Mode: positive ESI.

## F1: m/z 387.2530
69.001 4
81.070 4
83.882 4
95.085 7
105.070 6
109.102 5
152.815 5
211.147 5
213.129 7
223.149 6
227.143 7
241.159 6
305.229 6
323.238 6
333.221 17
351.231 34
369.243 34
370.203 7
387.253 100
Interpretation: The ion is C24H35O4+. Observed at 4.4 min.
Chance of each structure: 12alpha-hydroxy-3-oxochola-4,6-dien-24-oate, CC(CCC(=O)O)C1CCC2C3C=CC4=CC(=O)CCC4(C)C3CC(O)C12C as [M+H]+, p=0.20; 3alpha,12alpha-Dihydroxy-6-oxo-5beta-chol-7-en-24-oic Acid, CC(CCC(=O)O)C1CCC2C3=CC(=O)C4CC(O)CCC4(C)C3CC(O)C21C as [M+H-H2O]+, p=0.06; not listed, p=0.74
Peaks: m/z 81.070 C6H9+; m/z 95.085 C7H11+; m/z 105.070 C8H9+; m/z 109.102 C8H13+; m/z 211.147 C16H19+ (loss of C8H16O4); m/z 227.143 C16H19O+ (loss of C8H16O3); m/z 241.159 C17H21O+ (loss of C7H14O3); m/z 333.221 C24H29O+ (loss of 3 H2O); m/z 351.231 C24H31O2+ (loss of 2 H2O); m/z 369.243 C24H33O3+ (loss of H2O); m/z 387.253 C24H35O4+ (precursor)

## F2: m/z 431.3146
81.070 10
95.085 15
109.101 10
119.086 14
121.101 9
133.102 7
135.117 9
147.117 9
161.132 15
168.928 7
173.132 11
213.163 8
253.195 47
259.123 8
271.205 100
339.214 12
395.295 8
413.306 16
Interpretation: The ion is C27H43O4+. Observed at 4.4 min.
Peaks: m/z 81.070 C6H9+; m/z 95.085 C7H11+; m/z 109.101 C8H13+; m/z 119.086 C9H11+; m/z 121.101 C9H13+; m/z 133.102 C10H13+; m/z 135.117 C10H15+; m/z 147.117 C11H15+; m/z 161.132 C12H17+; m/z 173.132 C13H17+; m/z 213.163 C16H21+; m/z 253.195 C19H25+ (loss of C8H18O4); m/z 271.205 C19H27O+ (loss of C8H16O3); m/z 395.295 C27H39O2+ (loss of 2 H2O); m/z 413.306 C27H41O3+ (loss of H2O)

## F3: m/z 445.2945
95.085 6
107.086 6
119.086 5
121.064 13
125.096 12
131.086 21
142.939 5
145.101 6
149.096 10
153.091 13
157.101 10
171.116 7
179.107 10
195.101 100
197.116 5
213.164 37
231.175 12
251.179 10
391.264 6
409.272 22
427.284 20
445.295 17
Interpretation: The ion is C27H41O5+. Observed at 4.4 min.
Peaks: m/z 95.085 C7H11+; m/z 107.086 C8H11+; m/z 119.086 C9H11+; m/z 121.064 C8H9O+; m/z 125.096 C8H13O+; m/z 131.086 C10H11+; m/z 145.101 C11H13+; m/z 149.096 C10H13O+; m/z 153.091 C9H13O2+; m/z 157.101 C12H13+; m/z 171.116 C13H15+; m/z 179.107 C11H15O2+; m/z 195.101 C11H15O3+; m/z 197.116 C11H17O3+; m/z 213.164 C16H21+; m/z 251.179 C19H23+ (loss of C8H18O5); m/z 391.264 C27H35O2+ (loss of 3 H2O); m/z 409.272 C27H37O3+ (loss of 2 H2O); m/z 427.284 C27H39O4+ (loss of H2O); m/z 445.295 C27H41O5+ (precursor)

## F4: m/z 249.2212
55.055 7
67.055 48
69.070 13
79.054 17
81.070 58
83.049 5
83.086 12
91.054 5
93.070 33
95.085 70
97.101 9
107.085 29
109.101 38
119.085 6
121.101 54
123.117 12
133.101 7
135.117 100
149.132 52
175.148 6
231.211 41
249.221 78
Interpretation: The ion is C17H29O+. Observed at 4.4 min.
Peaks: m/z 55.055 C4H7+ (loss of C13H22O); m/z 67.055 C5H7+ (loss of C12H22O); m/z 69.070 C5H9+ (loss of C12H20O); m/z 79.054 C6H7+ (loss of C11H22O); m/z 81.070 C6H9+ (loss of C11H20O); m/z 83.049 C5H7O+ (loss of C12H22); m/z 83.086 C6H11+ (loss of C11H18O); m/z 91.054 C7H7+ (loss of C10H22O); m/z 93.070 C7H9+ (loss of C10H20O); m/z 95.085 C7H11+ (loss of C10H18O); m/z 97.101 C7H13+ (loss of C10H16O); m/z 107.085 C8H11+ (loss of C9H18O); m/z 109.101 C8H13+ (loss of C9H16O); m/z 119.085 C9H11+ (loss of C8H18O); m/z 121.101 C9H13+ (loss of C8H16O); m/z 123.117 C9H15+ (loss of C8H14O); m/z 133.101 C10H13+ (loss of C7H16O); m/z 135.117 C10H15+ (loss of C7H14O); m/z 149.132 C11H17+ (loss of C6H12O); m/z 175.148 C13H19+ (loss of C4H10O); m/z 231.211 C17H27+ (loss of H2O); m/z 249.221 C17H29O+ (precursor)

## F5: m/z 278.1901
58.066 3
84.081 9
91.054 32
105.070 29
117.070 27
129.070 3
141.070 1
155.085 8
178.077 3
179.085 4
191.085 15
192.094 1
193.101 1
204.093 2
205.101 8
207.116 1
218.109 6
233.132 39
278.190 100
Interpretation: Neutral formula C20H23N ([M+H]+); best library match Amitriptyline, SMILES CN(C)CCC=C1c2ccccc2CCc2ccccc21. Observed at 4.4 min.
Peaks: m/z 58.066 C3H8N+ dimethyliminium; m/z 84.081 C5H10N+ (loss of C15H14); m/z 91.054 C7H7+ benzyl/tropylium; m/z 105.070 C8H9+ (loss of C12H15N); m/z 117.070 C9H9+ (loss of C11H15N); m/z 129.070 C10H9+ (loss of C10H15N); m/z 141.070 C11H9+ (loss of C9H15N); m/z 155.085 C12H11+ (loss of C8H13N); m/z 179.085 C14H11+ (loss of C6H13N); m/z 191.085 C15H11+ (loss of C5H13N); m/z 193.101 C15H13+ (loss of C5H11N); m/z 205.101 C16H13+ (loss of C4H11N); m/z 207.116 C16H15+ (loss of C4H9N); m/z 218.109 C17H14+•; m/z 233.132 C18H17+ (loss of C2H7N); m/z 278.190 C20H24N+ (precursor)

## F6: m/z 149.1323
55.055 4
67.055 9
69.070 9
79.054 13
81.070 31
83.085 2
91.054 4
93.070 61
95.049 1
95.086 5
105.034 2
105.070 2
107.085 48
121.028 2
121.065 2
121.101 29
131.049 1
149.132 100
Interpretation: The ion is C11H17+. Observed at 4.4 min.
Peaks: m/z 55.055 C4H7+ (loss of C7H10); m/z 67.055 C5H7+ (loss of C6H10); m/z 69.070 C5H9+ (loss of C6H8); m/z 79.054 C6H7+ (loss of C5H10); m/z 81.070 C6H9+ (loss of C5H8); m/z 91.054 C7H7+ (loss of C4H10); m/z 93.070 C7H9+ (loss of C4H8); m/z 95.086 C7H11+ (loss of C4H6); m/z 107.085 C8H11+ (loss of C3H6); m/z 121.101 C9H13+ (loss of C2H4); m/z 149.132 C11H17+ (precursor)

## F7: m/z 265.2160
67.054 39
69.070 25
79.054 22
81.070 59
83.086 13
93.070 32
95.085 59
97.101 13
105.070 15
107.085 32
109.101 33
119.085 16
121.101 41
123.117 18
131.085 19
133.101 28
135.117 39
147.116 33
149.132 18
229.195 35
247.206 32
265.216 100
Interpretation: The ion is C17H29O2+. Likely class: Fatty Acyls. Observed at 4.5 min.
Peaks: m/z 67.054 C5H7+ (loss of C12H22O2); m/z 69.070 C5H9+ (loss of C12H20O2); m/z 79.054 C6H7+ (loss of C11H22O2); m/z 81.070 C6H9+ (loss of C11H20O2); m/z 83.086 C6H11+ (loss of C11H18O2); m/z 93.070 C7H9+ (loss of C10H20O2); m/z 95.085 C7H11+ (loss of C10H18O2); m/z 97.101 C7H13+ (loss of C10H16O2); m/z 105.070 C8H9+ (loss of C9H20O2); m/z 107.085 C8H11+ (loss of C9H18O2); m/z 109.101 C8H13+ (loss of C9H16O2); m/z 119.085 C9H11+ (loss of C8H18O2); m/z 121.101 C9H13+ (loss of C8H16O2); m/z 123.117 C9H15+ (loss of C8H14O2); m/z 131.085 C10H11+ (loss of C7H18O2); m/z 133.101 C10H13+ (loss of C7H16O2); m/z 135.117 C10H15+ (loss of C7H14O2); m/z 147.116 C11H15+ (loss of C6H14O2); m/z 149.132 C11H17+ (loss of C6H12O2); m/z 229.195 C17H25+ (loss of 2 H2O); m/z 247.206 C17H27O+ (loss of H2O); m/z 265.216 C17H29O2+ (precursor)

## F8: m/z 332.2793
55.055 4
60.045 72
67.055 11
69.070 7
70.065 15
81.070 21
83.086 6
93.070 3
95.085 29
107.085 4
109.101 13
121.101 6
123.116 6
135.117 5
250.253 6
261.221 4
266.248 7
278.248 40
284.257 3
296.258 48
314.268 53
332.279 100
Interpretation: Likely formula C18H37NO4 ([M+H]+, ion C18H38NO4+). Observed at 4.6 min.
Chance of each structure for C18H37NO4 [M+H]+: OCC(O)CCCCCCCCCCC1CCC(O)C(CO)N1, p=0.14; not listed, p=0.86
Peaks: m/z 55.055 C4H7+; m/z 60.045 C2H6NO+; m/z 67.055 C5H7+; m/z 69.070 C5H9+; m/z 70.065 C4H8N+; m/z 81.070 C6H9+; m/z 83.086 C6H11+; m/z 93.070 C7H9+; m/z 95.085 C7H11+; m/z 107.085 C8H11+; m/z 109.101 C8H13+; m/z 121.101 C9H13+; m/z 123.116 C9H15+; m/z 135.117 C10H15+ (loss of C8H23NO4); m/z 250.253 C17H32N+ (loss of CH6O4); m/z 261.221 C18H29O+ (loss of H9NO3); m/z 266.248 C17H32NO+ (loss of CH6O3); m/z 278.248 C18H32NO+ (loss of 3 H2O); m/z 284.257 C17H34NO2+ (loss of CH4O2); m/z 296.258 C18H34NO2+ (loss of 2 H2O); m/z 314.268 C18H36NO3+ (loss of H2O); m/z 332.279 C18H38NO4+ (precursor)

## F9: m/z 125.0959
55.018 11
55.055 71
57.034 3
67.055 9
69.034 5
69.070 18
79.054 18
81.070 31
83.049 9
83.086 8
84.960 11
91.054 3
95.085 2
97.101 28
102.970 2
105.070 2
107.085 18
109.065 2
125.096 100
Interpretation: The ion is C8H13O+. Observed at 4.6 min.
Peaks: m/z 55.018 C3H3O+ (loss of C5H10); m/z 55.055 C4H7+ (loss of C4H6O); m/z 67.055 C5H7+ (loss of C3H6O); m/z 69.034 C4H5O+ (loss of C4H8); m/z 69.070 C5H9+ (loss of C3H4O); m/z 79.054 C6H7+ (loss of C2H6O); m/z 81.070 C6H9+ (loss of C2H4O); m/z 83.049 C5H7O+ (loss of C3H6); m/z 83.086 C6H11+ (loss of C2H2O); m/z 91.054 C7H7+ (loss of CH6O); m/z 97.101 C7H13+ (loss of CO); m/z 107.085 C8H11+ (loss of H2O); m/z 125.096 C8H13O+ (precursor)

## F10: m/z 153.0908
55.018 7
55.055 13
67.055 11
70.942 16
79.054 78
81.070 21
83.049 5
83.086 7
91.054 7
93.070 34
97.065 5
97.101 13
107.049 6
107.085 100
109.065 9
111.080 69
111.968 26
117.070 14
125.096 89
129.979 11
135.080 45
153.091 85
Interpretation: The ion is C9H13O2+. Observed at 4.6 min.
Peaks: m/z 55.018 C3H3O+ (loss of C6H10O); m/z 55.055 C4H7+ (loss of C5H6O2); m/z 67.055 C5H7+ (loss of C4H6O2); m/z 79.054 C6H7+ (loss of C3H6O2); m/z 81.070 C6H9+ (loss of C3H4O2); m/z 83.049 C5H7O+ (loss of C4H6O); m/z 83.086 C6H11+ (loss of C3H2O2); m/z 91.054 C7H7+ (loss of C2H6O2); m/z 93.070 C7H9+ (loss of C2H4O2); m/z 97.065 C6H9O+ (loss of C3H4O); m/z 97.101 C7H13+ (loss of C2O2); m/z 107.049 C7H7O+ (loss of C2H6O); m/z 107.085 C8H11+ (loss of CH2O2); m/z 109.065 C7H9O+ (loss of C2H4O); m/z 111.080 C7H11O+ (loss of C2H2O); m/z 117.070 C9H9+ (loss of 2 H2O); m/z 125.096 C8H13O+ (loss of CO); m/z 135.080 C9H11O+ (loss of H2O); m/z 153.091 C9H13O2+ (precursor)

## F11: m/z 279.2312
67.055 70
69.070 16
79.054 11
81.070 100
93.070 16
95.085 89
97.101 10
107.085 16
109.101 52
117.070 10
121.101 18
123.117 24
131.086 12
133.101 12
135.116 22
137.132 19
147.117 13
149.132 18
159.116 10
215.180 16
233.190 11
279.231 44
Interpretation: The ion is C18H31O2+. Likely class: Fatty Acyls. Observed at 4.6 min.
Peaks: m/z 67.055 C5H7+; m/z 69.070 C5H9+; m/z 79.054 C6H7+; m/z 81.070 C6H9+ (loss of C12H22O2); m/z 93.070 C7H9+ (loss of C11H22O2); m/z 95.085 C7H11+ (loss of C11H20O2); m/z 97.101 C7H13+ (loss of C11H18O2); m/z 107.085 C8H11+ (loss of C10H20O2); m/z 109.101 C8H13+ (loss of C10H18O2); m/z 117.070 C9H9+ (loss of C9H22O2); m/z 121.101 C9H13+ (loss of C9H18O2); m/z 123.117 C9H15+ (loss of C9H16O2); m/z 131.086 C10H11+ (loss of C8H20O2); m/z 133.101 C10H13+ (loss of C8H18O2); m/z 135.116 C10H15+ (loss of C8H16O2); m/z 137.132 C10H17+ (loss of C8H14O2); m/z 147.117 C11H15+ (loss of C7H16O2); m/z 149.132 C11H17+ (loss of C7H14O2); m/z 215.180 C16H23+ (loss of C2H8O2); m/z 233.190 C16H25O+ (loss of C2H6O); m/z 279.231 C18H31O2+ (precursor)

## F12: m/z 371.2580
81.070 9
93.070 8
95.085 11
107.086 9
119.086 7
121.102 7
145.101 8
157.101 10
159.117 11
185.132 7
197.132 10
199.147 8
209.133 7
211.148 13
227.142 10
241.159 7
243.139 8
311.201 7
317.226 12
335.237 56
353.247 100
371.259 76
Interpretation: The ion is C24H35O3+. Observed at 4.6 min.
Peaks: m/z 81.070 C6H9+; m/z 93.070 C7H9+; m/z 95.085 C7H11+; m/z 107.086 C8H11+; m/z 119.086 C9H11+; m/z 121.102 C9H13+; m/z 145.101 C11H13+; m/z 157.101 C12H13+; m/z 159.117 C12H15+; m/z 185.132 C14H17+ (loss of C10H18O3); m/z 197.132 C15H17+ (loss of C9H18O3); m/z 199.147 C15H19+ (loss of C9H16O3); m/z 209.133 C16H17+ (loss of C8H18O3); m/z 211.148 C16H19+ (loss of C8H16O3); m/z 227.142 C16H19O+ (loss of C8H16O2); m/z 241.159 C17H21O+ (loss of C7H14O2); m/z 243.139 C16H19O2+ (loss of C8H16O); m/z 311.201 C21H27O2+ (loss of C3H8O); m/z 317.226 C24H29+ (loss of 3 H2O); m/z 335.237 C24H31O+ (loss of 2 H2O); m/z 353.247 C24H33O2+ (loss of H2O); m/z 371.259 C24H35O3+ (precursor)

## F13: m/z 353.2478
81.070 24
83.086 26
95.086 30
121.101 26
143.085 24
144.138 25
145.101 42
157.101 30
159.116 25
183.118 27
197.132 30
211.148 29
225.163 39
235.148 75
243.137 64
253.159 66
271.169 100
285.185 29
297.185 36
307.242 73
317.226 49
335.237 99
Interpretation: Level 4: C24H33O2+. Possibly an in-source product of F12. Observed at 4.7 min.
Peaks: m/z 81.070 C6H9+; m/z 83.086 C6H11+; m/z 95.086 C7H11+; m/z 121.101 C9H13+; m/z 143.085 C11H11+; m/z 145.101 C11H13+; m/z 157.101 C12H13+ (loss of C12H20O2); m/z 159.116 C12H15+ (loss of C12H18O2); m/z 197.132 C15H17+ (loss of C9H16O2); m/z 211.148 C16H19+ (loss of C8H14O2); m/z 225.163 C17H21+ (loss of C7H12O2); m/z 235.148 C18H19+ (loss of C6H14O2); m/z 243.137 C16H19O2+ (loss of C8H14); m/z 253.159 C18H21O+ (loss of C6H12O); m/z 271.169 C18H23O2+ (loss of C6H10); m/z 285.185 C19H25O2+ (loss of C5H8); m/z 297.185 C20H25O2+ (loss of C4H8); m/z 307.242 C23H31+ (loss of CH2O2); m/z 317.226 C24H29+ (loss of 2 H2O); m/z 335.237 C24H31O+ (loss of H2O)

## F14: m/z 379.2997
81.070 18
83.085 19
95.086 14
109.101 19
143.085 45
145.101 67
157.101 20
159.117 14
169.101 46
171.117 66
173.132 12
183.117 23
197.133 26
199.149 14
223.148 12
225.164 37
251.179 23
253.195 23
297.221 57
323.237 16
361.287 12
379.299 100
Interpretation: The ion is C27H39O+. Likely class: Steroids and steroid derivatives. Observed at 4.7 min.
Peaks: m/z 81.070 C6H9+; m/z 83.085 C6H11+; m/z 95.086 C7H11+; m/z 109.101 C8H13+; m/z 143.085 C11H11+; m/z 145.101 C11H13+; m/z 157.101 C12H13+; m/z 159.117 C12H15+; m/z 169.101 C13H13+; m/z 171.117 C13H15+; m/z 173.132 C13H17+; m/z 183.117 C14H15+ (loss of C13H24O); m/z 197.133 C15H17+ (loss of C12H22O); m/z 199.149 C15H19+ (loss of C12H20O); m/z 223.148 C17H19+ (loss of C10H20O); m/z 225.164 C17H21+ (loss of C10H18O); m/z 251.179 C19H23+ (loss of C8H16O); m/z 253.195 C19H25+ (loss of C8H14O); m/z 297.221 C21H29O+ (loss of C6H10); m/z 323.237 C23H31O+ (loss of C4H8); m/z 379.299 C27H39O+ (precursor)

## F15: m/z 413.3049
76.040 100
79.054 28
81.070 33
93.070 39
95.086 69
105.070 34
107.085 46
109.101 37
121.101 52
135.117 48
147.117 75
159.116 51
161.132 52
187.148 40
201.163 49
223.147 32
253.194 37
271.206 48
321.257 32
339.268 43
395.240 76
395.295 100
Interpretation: The ion is C27H41O3+. Likely class: Steroids and steroid derivatives. Observed at 4.8 min.
Chance of each structure: Calcipotriol, C=C1C(=CC=C2CCCC3(C)C2CCC3C(C)C=CC(O)C2CC2)CC(O)CC1O as [M+H]+, p=0.30; C#CCOC(=O)CCC(C)C1CCC2C3CCC4CC(O)CCC4(C)C3CC(O)C12C as [M+H-H2O]+, p=0.04; CC(C=CCC(C)C1CCC2C3C(O)CC4CC(O)CCC4(C)C3CC(O)C12C)C(=O)O as [M+H-2H2O]+, p=0.04; CC(CCC(O)C(C)C(=O)O)C1CCC2C3C(O)CC4CC(=O)CCC4(C)C3CCC12C as [M+H-2H2O]+ (in silico), p=0.03; not listed, p=0.59
Peaks: m/z 79.054 C6H7+; m/z 81.070 C6H9+; m/z 93.070 C7H9+; m/z 95.086 C7H11+; m/z 105.070 C8H9+; m/z 107.085 C8H11+; m/z 109.101 C8H13+; m/z 121.101 C9H13+; m/z 135.117 C10H15+; m/z 147.117 C11H15+; m/z 159.116 C12H15+; m/z 161.132 C12H17+; m/z 187.148 C14H19+; m/z 201.163 C15H21+; m/z 253.194 C19H25+ (loss of C8H16O3); m/z 271.206 C19H27O+ (loss of C8H14O2); m/z 321.257 C24H33+ (loss of C3H8O3); m/z 339.268 C24H35O+ (loss of C3H6O2); m/z 395.295 C27H39O2+ (loss of H2O)

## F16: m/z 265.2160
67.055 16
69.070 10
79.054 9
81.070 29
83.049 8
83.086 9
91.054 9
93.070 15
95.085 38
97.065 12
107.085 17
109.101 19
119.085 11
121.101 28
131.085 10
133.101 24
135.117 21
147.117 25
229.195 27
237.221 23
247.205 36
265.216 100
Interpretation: The ion is C17H29O2+. Observed at 4.8 min.
Peaks: m/z 67.055 C5H7+ (loss of C12H22O2); m/z 69.070 C5H9+ (loss of C12H20O2); m/z 79.054 C6H7+ (loss of C11H22O2); m/z 81.070 C6H9+ (loss of C11H20O2); m/z 83.049 C5H7O+ (loss of C12H22O); m/z 83.086 C6H11+ (loss of C11H18O2); m/z 91.054 C7H7+ (loss of C10H22O2); m/z 93.070 C7H9+ (loss of C10H20O2); m/z 95.085 C7H11+ (loss of C10H18O2); m/z 97.065 C6H9O+ (loss of C11H20O); m/z 107.085 C8H11+ (loss of C9H18O2); m/z 109.101 C8H13+ (loss of C9H16O2); m/z 119.085 C9H11+ (loss of C8H18O2); m/z 121.101 C9H13+ (loss of C8H16O2); m/z 131.085 C10H11+ (loss of C7H18O2); m/z 133.101 C10H13+ (loss of C7H16O2); m/z 135.117 C10H15+ (loss of C7H14O2); m/z 147.117 C11H15+ (loss of C6H14O2); m/z 229.195 C17H25+ (loss of 2 H2O); m/z 237.221 C16H29O+ (loss of CO); m/z 247.205 C17H27O+ (loss of H2O); m/z 265.216 C17H29O2+ (precursor)

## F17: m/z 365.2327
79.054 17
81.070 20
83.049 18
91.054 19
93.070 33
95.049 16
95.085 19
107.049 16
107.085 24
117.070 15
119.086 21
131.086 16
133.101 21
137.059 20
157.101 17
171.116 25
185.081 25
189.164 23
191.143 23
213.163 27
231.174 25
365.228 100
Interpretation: Not annotated. Observed at 4.9 min.

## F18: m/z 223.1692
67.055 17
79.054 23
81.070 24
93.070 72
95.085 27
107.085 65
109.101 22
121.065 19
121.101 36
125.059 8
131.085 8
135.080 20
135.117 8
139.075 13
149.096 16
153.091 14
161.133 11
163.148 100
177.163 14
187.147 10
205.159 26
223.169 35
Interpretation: The ion is C14H23O2+. Observed at 4.9 min.
Peaks: m/z 67.055 C5H7+ (loss of C9H16O2); m/z 79.054 C6H7+ (loss of C8H16O2); m/z 81.070 C6H9+ (loss of C8H14O2); m/z 93.070 C7H9+ (loss of C7H14O2); m/z 95.085 C7H11+ (loss of C7H12O2); m/z 107.085 C8H11+ (loss of C6H12O2); m/z 109.101 C8H13+ (loss of C6H10O2); m/z 121.065 C8H9O+ (loss of C6H14O); m/z 121.101 C9H13+ (loss of C5H10O2); m/z 125.059 C7H9O2+ (loss of C7H14); m/z 135.080 C9H11O+ (loss of C5H12O); m/z 135.117 C10H15+ (loss of C4H8O2); m/z 139.075 C8H11O2+ (loss of C6H12); m/z 149.096 C10H13O+ (loss of C4H10O); m/z 153.091 C9H13O2+ (loss of C5H10); m/z 161.133 C12H17+ (loss of C2H6O2); m/z 163.148 C12H19+ (loss of C2H4O2); m/z 177.163 C13H21+ (loss of CH2O2); m/z 187.147 C14H19+ (loss of 2 H2O); m/z 205.159 C14H21O+ (loss of H2O); m/z 223.169 C14H23O2+ (precursor)

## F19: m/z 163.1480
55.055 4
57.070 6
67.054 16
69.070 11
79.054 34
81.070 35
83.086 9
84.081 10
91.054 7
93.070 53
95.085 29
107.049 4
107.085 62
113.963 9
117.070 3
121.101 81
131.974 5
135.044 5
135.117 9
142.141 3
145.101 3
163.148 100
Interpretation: Level 4: C12H19+. Co-elutes with F18, which gives this ion as a fragment: possibly formed in the source. Observed at 4.9 min.
Peaks: m/z 55.055 C4H7+ (loss of C8H12); m/z 57.070 C4H9+ (loss of C8H10); m/z 67.054 C5H7+ (loss of C7H12); m/z 69.070 C5H9+ (loss of C7H10); m/z 79.054 C6H7+ (loss of C6H12); m/z 81.070 C6H9+ (loss of C6H10); m/z 83.086 C6H11+ (loss of C6H8); m/z 91.054 C7H7+ (loss of C5H12); m/z 93.070 C7H9+ (loss of C5H10); m/z 95.085 C7H11+ (loss of C5H8); m/z 107.085 C8H11+ (loss of C4H8); m/z 121.101 C9H13+ (loss of C3H6); m/z 135.117 C10H15+ (loss of C2H4); m/z 163.148 C12H19+ (precursor)

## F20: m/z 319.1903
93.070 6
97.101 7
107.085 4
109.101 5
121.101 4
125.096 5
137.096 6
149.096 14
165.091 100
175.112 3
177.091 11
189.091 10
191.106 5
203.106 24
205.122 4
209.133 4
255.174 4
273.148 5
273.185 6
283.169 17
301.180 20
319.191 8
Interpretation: The ion is C19H27O4+. Observed at 4.9 min.
Peaks: m/z 93.070 C7H9+; m/z 97.101 C7H13+; m/z 109.101 C8H13+; m/z 125.096 C8H13O+ (loss of C11H14O3); m/z 137.096 C9H13O+ (loss of C10H14O3); m/z 149.096 C10H13O+ (loss of C9H14O3); m/z 165.091 C10H13O2+ (loss of C9H14O2); m/z 177.091 C11H13O2+ (loss of C8H14O2); m/z 189.091 C12H13O2+ (loss of C7H14O2); m/z 191.106 C12H15O2+ (loss of C7H12O2); m/z 203.106 C13H15O2+ (loss of C6H12O2); m/z 205.122 C13H17O2+ (loss of C6H10O2); m/z 273.148 C17H21O3+ (loss of C2H6O); m/z 273.185 C18H25O2+ (loss of CH2O2); m/z 283.169 C19H23O2+ (loss of 2 H2O); m/z 301.180 C19H25O3+ (loss of H2O); m/z 319.191 C19H27O4+ (precursor)

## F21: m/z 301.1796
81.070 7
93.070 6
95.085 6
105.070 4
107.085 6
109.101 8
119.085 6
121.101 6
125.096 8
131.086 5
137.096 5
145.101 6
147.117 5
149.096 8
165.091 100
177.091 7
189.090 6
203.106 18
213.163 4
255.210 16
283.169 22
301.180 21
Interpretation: The ion is C19H25O3+. Observed at 5.0 min.
Peaks: m/z 81.070 C6H9+; m/z 93.070 C7H9+; m/z 95.085 C7H11+; m/z 107.085 C8H11+ (loss of C11H14O3); m/z 109.101 C8H13+ (loss of C11H12O3); m/z 119.085 C9H11+ (loss of C10H14O3); m/z 121.101 C9H13+ (loss of C10H12O3); m/z 125.096 C8H13O+ (loss of C11H12O2); m/z 131.086 C10H11+ (loss of C9H14O3); m/z 137.096 C9H13O+ (loss of C10H12O2); m/z 145.101 C11H13+ (loss of C8H12O3); m/z 147.117 C11H15+ (loss of C8H10O3); m/z 149.096 C10H13O+ (loss of C9H12O2); m/z 165.091 C10H13O2+ (loss of C9H12O); m/z 177.091 C11H13O2+ (loss of C8H12O); m/z 189.090 C12H13O2+ (loss of C7H12O); m/z 203.106 C13H15O2+ (loss of C6H10O); m/z 283.169 C19H23O2+ (loss of H2O); m/z 301.180 C19H25O3+ (precursor)

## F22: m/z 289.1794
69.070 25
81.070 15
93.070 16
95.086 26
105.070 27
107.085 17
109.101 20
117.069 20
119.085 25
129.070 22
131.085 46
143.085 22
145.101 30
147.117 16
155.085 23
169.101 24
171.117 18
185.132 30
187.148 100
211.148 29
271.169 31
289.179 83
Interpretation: The ion is C18H25O3+. Observed at 5.0 min.
Peaks: m/z 69.070 C5H9+; m/z 81.070 C6H9+; m/z 93.070 C7H9+ (loss of C11H16O3); m/z 95.086 C7H11+ (loss of C11H14O3); m/z 105.070 C8H9+ (loss of C10H16O3); m/z 107.085 C8H11+ (loss of C10H14O3); m/z 109.101 C8H13+ (loss of C10H12O3); m/z 117.069 C9H9+ (loss of C9H16O3); m/z 119.085 C9H11+ (loss of C9H14O3); m/z 129.070 C10H9+ (loss of C8H16O3); m/z 131.085 C10H11+ (loss of C8H14O3); m/z 143.085 C11H11+ (loss of C7H14O3); m/z 145.101 C11H13+ (loss of C7H12O3); m/z 147.117 C11H15+ (loss of C7H10O3); m/z 155.085 C12H11+ (loss of C6H14O3); m/z 169.101 C13H13+ (loss of C5H12O3); m/z 171.117 C13H15+ (loss of C5H10O3); m/z 185.132 C14H17+ (loss of C4H8O3); m/z 187.148 C14H19+ (loss of C4H6O3); m/z 211.148 C16H19+ (loss of C2H6O3); m/z 271.169 C18H23O2+ (loss of H2O); m/z 289.179 C18H25O3+ (precursor)

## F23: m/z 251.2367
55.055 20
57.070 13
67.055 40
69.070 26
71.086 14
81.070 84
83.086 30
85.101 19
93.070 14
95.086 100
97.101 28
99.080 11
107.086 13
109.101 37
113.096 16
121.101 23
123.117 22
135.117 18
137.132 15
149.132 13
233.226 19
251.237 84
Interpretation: The ion is C17H31O+. Observed at 5.0 min.
Peaks: m/z 55.055 C4H7+ (loss of C13H24O); m/z 57.070 C4H9+ (loss of C13H22O); m/z 67.055 C5H7+ (loss of C12H24O); m/z 69.070 C5H9+ (loss of C12H22O); m/z 71.086 C5H11+ (loss of C12H20O); m/z 81.070 C6H9+ (loss of C11H22O); m/z 83.086 C6H11+ (loss of C11H20O); m/z 85.101 C6H13+ (loss of C11H18O); m/z 93.070 C7H9+ (loss of C10H22O); m/z 95.086 C7H11+ (loss of C10H20O); m/z 97.101 C7H13+ (loss of C10H18O); m/z 99.080 C6H11O+ (loss of C11H20); m/z 107.086 C8H11+ (loss of C9H20O); m/z 109.101 C8H13+ (loss of C9H18O); m/z 113.096 C7H13O+ (loss of C10H18); m/z 121.101 C9H13+ (loss of C8H18O); m/z 123.117 C9H15+ (loss of C8H16O); m/z 135.117 C10H15+ (loss of C7H16O); m/z 137.132 C10H17+ (loss of C7H14O); m/z 149.132 C11H17+ (loss of C6H14O); m/z 233.226 C17H29+ (loss of H2O); m/z 251.237 C17H31O+ (precursor)

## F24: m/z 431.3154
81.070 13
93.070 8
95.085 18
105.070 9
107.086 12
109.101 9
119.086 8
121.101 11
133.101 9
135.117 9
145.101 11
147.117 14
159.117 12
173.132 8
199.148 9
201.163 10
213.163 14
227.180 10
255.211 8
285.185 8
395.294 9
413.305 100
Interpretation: The ion is C27H43O4+. Observed at 5.0 min.
Peaks: m/z 81.070 C6H9+; m/z 93.070 C7H9+; m/z 95.085 C7H11+; m/z 105.070 C8H9+; m/z 107.086 C8H11+; m/z 109.101 C8H13+; m/z 119.086 C9H11+; m/z 121.101 C9H13+; m/z 133.101 C10H13+; m/z 135.117 C10H15+; m/z 145.101 C11H13+; m/z 147.117 C11H15+; m/z 159.117 C12H15+; m/z 173.132 C13H17+; m/z 199.148 C15H19+; m/z 201.163 C15H21+; m/z 213.163 C16H21+; m/z 227.180 C17H23+; m/z 255.211 C19H27+ (loss of C8H16O4); m/z 285.185 C19H25O2+ (loss of C8H18O2); m/z 395.294 C27H39O2+ (loss of 2 H2O); m/z 413.305 C27H41O3+ (loss of H2O)

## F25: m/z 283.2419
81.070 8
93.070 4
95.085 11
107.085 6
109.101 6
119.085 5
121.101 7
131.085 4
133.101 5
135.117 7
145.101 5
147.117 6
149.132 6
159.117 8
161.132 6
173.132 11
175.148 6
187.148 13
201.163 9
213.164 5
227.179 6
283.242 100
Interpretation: The ion is C21H31+. Observed at 5.1 min.
Peaks: m/z 81.070 C6H9+; m/z 93.070 C7H9+ (loss of C14H22); m/z 95.085 C7H11+ (loss of C14H20); m/z 107.085 C8H11+ (loss of C13H20); m/z 109.101 C8H13+ (loss of C13H18); m/z 119.085 C9H11+ (loss of C12H20); m/z 121.101 C9H13+ (loss of C12H18); m/z 131.085 C10H11+ (loss of C11H20); m/z 133.101 C10H13+ (loss of C11H18); m/z 135.117 C10H15+ (loss of C11H16); m/z 145.101 C11H13+ (loss of C10H18); m/z 147.117 C11H15+ (loss of C10H16); m/z 149.132 C11H17+ (loss of C10H14); m/z 159.117 C12H15+ (loss of C9H16); m/z 161.132 C12H17+ (loss of C9H14); m/z 173.132 C13H17+ (loss of C8H14); m/z 175.148 C13H19+ (loss of C8H12); m/z 187.148 C14H19+ (loss of C7H12); m/z 201.163 C15H21+ (loss of C6H10); m/z 213.164 C16H21+ (loss of C5H10); m/z 227.179 C17H23+ (loss of C4H8); m/z 283.242 C21H31+ (precursor)

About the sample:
Source given for the study: environmental samples
Mass spectrometer: Q Exactive
Sample: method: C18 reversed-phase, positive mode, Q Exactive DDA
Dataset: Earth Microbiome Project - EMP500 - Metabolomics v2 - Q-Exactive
